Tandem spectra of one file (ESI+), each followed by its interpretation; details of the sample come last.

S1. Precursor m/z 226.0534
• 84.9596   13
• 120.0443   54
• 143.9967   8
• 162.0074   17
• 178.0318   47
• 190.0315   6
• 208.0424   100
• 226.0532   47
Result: Assigned ions: 208.0424 C10H10NO2S+, 120.0443 C7H6NO+. Ion C10H12NO3S+, likely [M+H]+ of C10H11NO3S; structure open. Observed at 2.7 min.
Chance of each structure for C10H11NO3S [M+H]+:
OCC1N=C(c2ccccc2O)SC1O (in silico) 0.05
Oc1ccccc1C1=NC(C(O)O)CS1 (in silico) 0.04
OCC1(O)CSC(c2ccccc2O)=N1 (in silico) 0.03
none of these 0.88

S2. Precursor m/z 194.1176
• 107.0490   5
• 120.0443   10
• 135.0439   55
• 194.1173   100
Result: Ion C11H16NO2+, likely [M+H]+ of C11H15NO2; structure open. Observed at 3.4 min.
Chance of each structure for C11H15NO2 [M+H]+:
1,3-Benzodioxolylbutanamine, CCC(N)Cc1ccc2c(c1)OCO2 0.07
CNC(C)Cc1cccc(C(=O)O)c1 (in silico) 0.05
none of these 0.88

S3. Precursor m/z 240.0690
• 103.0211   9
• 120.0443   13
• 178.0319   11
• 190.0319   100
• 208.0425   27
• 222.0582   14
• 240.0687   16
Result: Ion C11H14NO3S+, likely [M+H]+ of C11H13NO3S; structure open. Observed at 3.5 min.
Chance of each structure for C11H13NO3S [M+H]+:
COC(O)C1CSC(c2ccccc2O)=N1 (in silico) 0.09
COCC1(O)CSC(c2ccccc2O)=N1 (in silico) 0.04
COC1(CO)CSC(c2ccccc2O)=N1 (in silico) 0.03
COC1SC(c2ccccc2O)=NC1CO (in silico) 0.03
none of these 0.81

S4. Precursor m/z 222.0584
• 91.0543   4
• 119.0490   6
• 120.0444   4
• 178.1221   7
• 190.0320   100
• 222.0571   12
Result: Main product ions: 190.0320 C10H8NOS+, 119.0490 C8H7O+. Ion C11H12NO2S+, likely [M+H]+ of C11H11NO2S; structure open. Observed at 3.5 min.
Chance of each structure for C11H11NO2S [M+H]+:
2-[4-(methoxymethyl)-1,3-thiazol-2-yl]phenol, COCc1csc(-c2ccccc2O)n1 0.07
4-[4-(methoxymethyl)-1,3-thiazol-2-yl]phenol, COCc1csc(-c2ccc(O)cc2)n1 0.06
none of these 0.87

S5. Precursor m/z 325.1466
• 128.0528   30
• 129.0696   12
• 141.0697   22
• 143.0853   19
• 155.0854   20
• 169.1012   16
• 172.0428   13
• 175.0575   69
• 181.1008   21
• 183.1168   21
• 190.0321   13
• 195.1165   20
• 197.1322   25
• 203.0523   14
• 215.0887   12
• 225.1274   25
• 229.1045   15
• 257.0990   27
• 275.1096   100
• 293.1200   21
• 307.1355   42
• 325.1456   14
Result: Fragment formulas: 307.1355 C17H23O3S+, 275.1096 C16H19O2S+, 257.0990 C16H17OS+, 225.1274 C16H17O+, 197.1322 C15H17+, 175.0575 C11H11S+. Best ion formula, uncertain: C17H25O4S+. Observed at 3.6 min.

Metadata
Species: Pseudomonas
MS platform: Q Exactive
Fraction: 14
Project: Fractions Pseudomonas
Tags: Bioactivity guided fractionation
